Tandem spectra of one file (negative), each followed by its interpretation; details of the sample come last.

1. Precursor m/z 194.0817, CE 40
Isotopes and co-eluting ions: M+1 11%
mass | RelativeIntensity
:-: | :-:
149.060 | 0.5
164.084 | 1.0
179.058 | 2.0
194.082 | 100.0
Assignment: Likely formula C10H13NO3 ([M-H]-, ion C10H12NO3-). Observed at 6.9 min.
Possible structures for C10H13NO3 [M-H]- (probability): 2-tert-butyl-4-nitrophenol, CC(C)(C)c1cc([N+](=O)[O-])ccc1O, p=15%; not listed, p=85%
Fragment ions: 194.082 = precursor; 179.058 = C9H9NO3-•; 149.060 = C9H9O2- (CH3NO lost)

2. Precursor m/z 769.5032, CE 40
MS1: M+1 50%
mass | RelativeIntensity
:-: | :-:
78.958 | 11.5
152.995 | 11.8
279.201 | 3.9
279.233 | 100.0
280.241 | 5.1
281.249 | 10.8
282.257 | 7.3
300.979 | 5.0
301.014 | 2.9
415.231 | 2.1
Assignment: PG 18:2_18:2, C42H75O10P, [M-H]-; phosphatidylglycerol (or its isomer BMP) by its class-specific fragments. Observed at 8.3 min.
Fragment ions: 152.995 = C3H6O5P-; 78.958 = O3P-

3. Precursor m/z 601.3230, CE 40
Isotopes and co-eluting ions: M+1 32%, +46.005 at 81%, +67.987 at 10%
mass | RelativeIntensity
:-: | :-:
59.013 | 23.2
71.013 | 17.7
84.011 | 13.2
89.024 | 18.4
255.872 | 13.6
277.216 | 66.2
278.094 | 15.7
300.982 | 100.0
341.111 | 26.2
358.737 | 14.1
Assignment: Ion formula probably C30H49O12-. Observed at 8.3 min.
Possible structures for C30H50O12 [M-H]- (probability): CCC=CCC=CCC=CCCCCCCCC(=O)OCC1OC(OC2(CO)OC(CO)C(O)C2O)C(O)C(O)C1O, p=8%; CCC=CCC=CCC=CCCCCCCCC(=O)OCC1OC(CO)(OC2OC(CO)C(O)C(O)C2O)C(O)C1O, p=4%; not listed, p=88%
Fragment ions: 278.094 = C18H14O3-•; 277.216 = C18H29O2-; 89.024 = C3H5O3-; 71.013 = C3H3O2-; 59.013 = C2H3O2-

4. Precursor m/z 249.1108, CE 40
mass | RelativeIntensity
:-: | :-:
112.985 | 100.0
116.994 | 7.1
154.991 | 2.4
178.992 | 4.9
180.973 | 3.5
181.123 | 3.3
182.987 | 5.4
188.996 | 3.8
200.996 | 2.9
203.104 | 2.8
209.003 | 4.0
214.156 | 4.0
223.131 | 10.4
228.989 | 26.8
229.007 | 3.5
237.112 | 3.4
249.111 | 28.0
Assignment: Likely formula C12H20O4 ([M+Na-2H]-, ion C12H18NaO4-). This ion alone may not settle the call. Observed at 6.3 min.
Fragment ions: 249.111 = precursor; 112.985 = C2H2NaO4- (C10H16 lost)

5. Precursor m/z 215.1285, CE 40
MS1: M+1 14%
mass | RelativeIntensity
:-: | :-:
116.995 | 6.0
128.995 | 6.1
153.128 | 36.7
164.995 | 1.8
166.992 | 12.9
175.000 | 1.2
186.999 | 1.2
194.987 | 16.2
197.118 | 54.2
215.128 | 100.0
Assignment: Likely formula C11H20O4 ([M-H]-, ion C11H19O4-). Likely class: Fatty Acyls. Observed at 6.2 min.
Possible structures for C11H20O4 [M-H]- (probability): Undecanedioic acid, O=C(O)CCCCCCCCCC(=O)O, p=29%; not listed, p=71%
Fragment ions: 215.128 = precursor; 197.118 = C11H17O3- (H2O lost); 153.128 = C10H17O- (CH2O3 lost)

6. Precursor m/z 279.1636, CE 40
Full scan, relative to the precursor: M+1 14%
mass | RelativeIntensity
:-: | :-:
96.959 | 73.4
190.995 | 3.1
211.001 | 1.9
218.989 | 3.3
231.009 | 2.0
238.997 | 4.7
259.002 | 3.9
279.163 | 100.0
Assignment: Likely formula C13H28O4S ([M-H]-, ion C13H27O4S-). Likely class: Organic sulfuric acids and derivatives. Observed at 8.4 min.
Possible structures for C13H28O4S [M-H]- (probability): tridecyl hydrogen sulfate, CCCCCCCCCCCCCOS(=O)(=O)O, p=19%; 2-methyldodecyl hydrogen sulfate, CCCCCCCCCCC(C)COS(=O)(=O)O, p=3%; not listed, p=78%
Fragment ions: 279.163 = precursor; 96.959 = HO4S- (C13H26 lost)

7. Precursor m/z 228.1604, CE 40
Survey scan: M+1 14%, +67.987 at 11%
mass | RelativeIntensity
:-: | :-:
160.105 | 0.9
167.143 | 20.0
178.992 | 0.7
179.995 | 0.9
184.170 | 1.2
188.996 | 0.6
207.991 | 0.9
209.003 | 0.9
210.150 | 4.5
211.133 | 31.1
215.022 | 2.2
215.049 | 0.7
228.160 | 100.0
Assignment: Likely formula C12H23NO3 ([M-H]-, ion C12H22NO3-). Likely class: Fatty Acyls. Observed at 6.1 min.
Possible structures for C12H23NO3 [M-H]- (probability): 12-amino-12-oxododecanoic acid, NC(=O)CCCCCCCCCCC(=O)O (in silico), p=12%; not listed, p=88%
Fragment ions: 228.160 = precursor; 211.133 = C12H19O3- (NH3 lost); 210.150 = C12H20NO2- (H2O lost); 167.143 = C11H19O- (CH3NO2 lost)

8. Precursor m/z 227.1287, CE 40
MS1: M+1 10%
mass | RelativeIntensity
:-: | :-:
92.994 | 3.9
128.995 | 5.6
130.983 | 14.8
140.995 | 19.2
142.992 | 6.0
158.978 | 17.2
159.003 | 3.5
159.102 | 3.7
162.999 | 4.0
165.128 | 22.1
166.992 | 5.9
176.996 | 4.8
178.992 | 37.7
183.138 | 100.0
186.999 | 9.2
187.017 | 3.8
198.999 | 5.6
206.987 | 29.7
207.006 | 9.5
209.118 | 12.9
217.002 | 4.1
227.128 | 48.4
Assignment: Likely formula C12H20O4 ([M-H]-, ion C12H19O4-). Observed at 6.3 min.
Fragment ions: 227.128 = precursor; 209.118 = C12H17O3- (H2O lost); 183.138 = C11H19O2- (CO2 lost); 165.128 = C11H17O- (CH2O3 lost)

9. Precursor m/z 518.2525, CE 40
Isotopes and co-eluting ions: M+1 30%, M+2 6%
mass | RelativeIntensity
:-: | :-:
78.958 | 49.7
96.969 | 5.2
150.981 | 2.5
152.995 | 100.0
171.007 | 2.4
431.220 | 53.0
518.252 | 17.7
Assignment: [M-H]- of LPS 18:3, C24H42NO9P. Observed at 8.4 min.
Fragment ions: 518.252 = precursor; 152.995 = C3H6O5P-; 96.969 = H2O4P-; 78.958 = O3P-

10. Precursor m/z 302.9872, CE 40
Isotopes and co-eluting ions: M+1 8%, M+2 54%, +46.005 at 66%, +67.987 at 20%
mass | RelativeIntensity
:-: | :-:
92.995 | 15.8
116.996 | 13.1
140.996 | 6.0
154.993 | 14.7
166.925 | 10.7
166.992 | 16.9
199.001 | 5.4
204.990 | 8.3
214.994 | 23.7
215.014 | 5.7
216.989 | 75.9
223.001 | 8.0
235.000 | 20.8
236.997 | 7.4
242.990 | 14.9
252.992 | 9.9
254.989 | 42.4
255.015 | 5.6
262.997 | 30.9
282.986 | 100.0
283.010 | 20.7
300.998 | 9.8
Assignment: Unknown. Observed at 6.7 min.

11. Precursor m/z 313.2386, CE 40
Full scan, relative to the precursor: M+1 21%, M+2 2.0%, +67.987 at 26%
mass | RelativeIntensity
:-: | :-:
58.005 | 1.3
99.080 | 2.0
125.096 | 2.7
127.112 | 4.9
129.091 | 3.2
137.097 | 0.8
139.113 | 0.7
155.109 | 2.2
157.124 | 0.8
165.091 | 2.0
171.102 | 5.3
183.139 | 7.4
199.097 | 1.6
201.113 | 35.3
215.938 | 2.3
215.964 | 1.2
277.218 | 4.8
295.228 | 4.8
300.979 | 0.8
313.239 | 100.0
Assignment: [M-H]- of FA 18:1;O2, C18H34O4; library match, given at the level the spectrum supports. Compound class: fatty acid. Observed at 7.3 min.
Fragment ions: 313.239 = precursor; 201.113 = C10H17O4- (C8H16 lost); 183.139 = C11H19O2- (C7H14O2 lost); 171.102 = C9H15O3- (C9H18O lost); 165.091 = C10H13O2- (C8H20O2 lost); 139.113 = C9H15O- (C9H18O3 lost); 129.091 = C7H13O2- (C11H20O2 lost); 127.112 = C8H15O- (C10H18O3 lost); 125.096 = C8H13O- (C10H20O3 lost)

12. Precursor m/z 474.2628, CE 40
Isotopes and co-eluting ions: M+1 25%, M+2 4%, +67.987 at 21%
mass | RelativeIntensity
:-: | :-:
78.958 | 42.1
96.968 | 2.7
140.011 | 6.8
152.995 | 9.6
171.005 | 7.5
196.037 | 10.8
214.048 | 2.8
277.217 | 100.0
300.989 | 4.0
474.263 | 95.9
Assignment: LPE 18:3, C23H42NO7P, [M-H]-; lysophosphatidylethanolamine by its class-specific fragments. Observed at 8.5 min.
Fragment ions: 474.263 = precursor; 196.037 = C5H11NO5P-; 171.005 = C3H8O6P-; 152.995 = C3H6O5P-; 140.011 = C2H7NO4P-; 78.958 = O3P-

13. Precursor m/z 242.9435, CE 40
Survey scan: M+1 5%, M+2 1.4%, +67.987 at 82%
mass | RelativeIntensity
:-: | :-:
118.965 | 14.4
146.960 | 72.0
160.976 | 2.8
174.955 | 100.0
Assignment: Not annotated. Observed at 7.2 min.

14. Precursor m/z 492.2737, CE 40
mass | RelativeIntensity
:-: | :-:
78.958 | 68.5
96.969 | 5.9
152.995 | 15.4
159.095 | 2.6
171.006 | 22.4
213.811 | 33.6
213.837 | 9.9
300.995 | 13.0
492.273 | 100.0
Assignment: Likely formula C23H44NO8P ([M-H]-, ion C23H43NO8P-). Likely class: Glycerophospholipids. Observed at 7.0 min.
Fragment ions: 492.273 = precursor; 171.006 = C3H8O6P-; 152.995 = C3H6O5P-; 96.969 = H2O4P-; 78.958 = O3P-

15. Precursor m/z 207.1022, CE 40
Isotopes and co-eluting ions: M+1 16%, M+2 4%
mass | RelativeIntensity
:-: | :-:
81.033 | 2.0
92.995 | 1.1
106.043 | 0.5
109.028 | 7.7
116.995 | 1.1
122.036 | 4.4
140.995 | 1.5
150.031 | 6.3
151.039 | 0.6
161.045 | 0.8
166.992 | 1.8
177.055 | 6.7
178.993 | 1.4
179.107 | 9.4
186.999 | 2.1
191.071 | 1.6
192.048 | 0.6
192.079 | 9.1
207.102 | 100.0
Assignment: Likely formula C12H16O3 ([M-H]-, ion C12H15O3-). Observed at 6.4 min.
Possible structures for C12H16O3 [M-H]- (probability): 3-hydroxy-2-methyl-5-pentylcyclohexa-2,5-diene-1,4-dione, CCCCCC1=CC(=O)C(C)=C(O)C1=O, p=24%; CCC(C)CC(=O)c1cc(O)ccc1O (in silico), p=4%; not listed, p=72%
Fragment ions: 207.102 = precursor; 192.079 = C11H12O3-•; 191.071 = C11H11O3- (CH4 lost); 179.107 = C11H15O2- (CO lost); 177.055 = C10H9O3- (C2H6 lost); 151.039 = C8H7O3- (C4H8 lost); 150.031 = C8H6O3-•; 122.036 = C7H6O2-•; 109.028 = C6H5O2- (C6H10O lost); 81.033 = C5H5O- (C7H10O2 lost)

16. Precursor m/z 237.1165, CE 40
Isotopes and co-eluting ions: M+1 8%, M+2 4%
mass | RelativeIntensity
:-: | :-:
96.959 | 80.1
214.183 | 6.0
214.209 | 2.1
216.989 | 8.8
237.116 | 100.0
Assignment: Likely formula C10H22O4S ([M-H]-, ion C10H21O4S-). Likely class: Organic sulfuric acids and derivatives. Observed at 7.0 min.
Possible structures for C10H22O4S [M-H]- (probability): decyl hydrogen sulfate, CCCCCCCCCCOS(=O)(=O)O, p=24%; decan-2-yl hydrogen sulfate, CCCCCCCCC(C)OS(=O)(=O)O, p=3%; not listed, p=73%
Fragment ions: 237.116 = precursor; 96.959 = HO4S- (C10H20 lost)

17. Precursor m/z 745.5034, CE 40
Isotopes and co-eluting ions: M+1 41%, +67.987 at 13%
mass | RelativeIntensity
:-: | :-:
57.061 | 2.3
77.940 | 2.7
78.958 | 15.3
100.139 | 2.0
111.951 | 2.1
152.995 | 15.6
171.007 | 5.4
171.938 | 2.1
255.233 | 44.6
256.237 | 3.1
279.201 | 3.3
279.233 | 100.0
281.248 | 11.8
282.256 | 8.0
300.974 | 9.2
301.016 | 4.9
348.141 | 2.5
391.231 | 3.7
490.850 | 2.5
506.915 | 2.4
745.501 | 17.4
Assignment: Fragments are those of a phosphatidylglycerol (or its isomer BMP). Mass fits PG 16:0_18:2, C40H75O10P, as [M-H]-. Observed at 7.9 min.
Fragment ions: 745.501 = precursor; 152.995 = C3H6O5P-; 78.958 = O3P-

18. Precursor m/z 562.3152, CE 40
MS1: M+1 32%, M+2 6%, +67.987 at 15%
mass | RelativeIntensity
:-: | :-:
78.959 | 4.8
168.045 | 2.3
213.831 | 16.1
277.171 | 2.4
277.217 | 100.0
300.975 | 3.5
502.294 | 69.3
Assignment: Level 3: LPC 18:3 | C26H48NO7P | [M+HCOO]-. Observed at 8.4 min.
Fragment ions: 78.959 = O3P-

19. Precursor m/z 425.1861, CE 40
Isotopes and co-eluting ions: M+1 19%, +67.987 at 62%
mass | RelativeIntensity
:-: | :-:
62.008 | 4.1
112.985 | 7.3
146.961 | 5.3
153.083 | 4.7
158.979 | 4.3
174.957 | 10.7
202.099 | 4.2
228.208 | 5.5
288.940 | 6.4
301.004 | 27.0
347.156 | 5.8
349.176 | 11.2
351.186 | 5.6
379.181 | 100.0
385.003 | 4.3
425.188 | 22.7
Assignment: No annotation. Observed at 8.2 min.

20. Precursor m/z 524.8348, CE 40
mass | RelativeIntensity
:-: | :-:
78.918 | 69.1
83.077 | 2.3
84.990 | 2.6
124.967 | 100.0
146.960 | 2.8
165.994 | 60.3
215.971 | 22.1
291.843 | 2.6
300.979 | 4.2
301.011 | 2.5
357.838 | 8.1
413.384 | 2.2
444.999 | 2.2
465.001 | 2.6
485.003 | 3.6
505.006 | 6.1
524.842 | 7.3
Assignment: Neutral formula C13H6Br2F6N2O2S ([M-H]-); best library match Thifluzamide, SMILES Cc1nc(C(F)(F)F)c(C(=O)Nc2c(Br)cc(OC(F)(F)F)cc2Br)s1. Compound class: Azoles. Observed at 6.7 min.
Fragment ions: 165.994 = C5H3F3NS-; 124.967 = C3F3S-; 84.990 = CF3O-; 78.918 = Br- bromide

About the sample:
Organism or sample type: Triticum aestivum
Instrument: Thermo Q Exactive HF-X Orbitrap
Strain: Zhoumai 22
Extract: 80% methanol
Material: grain
Method: negative polarity, C18
Sample: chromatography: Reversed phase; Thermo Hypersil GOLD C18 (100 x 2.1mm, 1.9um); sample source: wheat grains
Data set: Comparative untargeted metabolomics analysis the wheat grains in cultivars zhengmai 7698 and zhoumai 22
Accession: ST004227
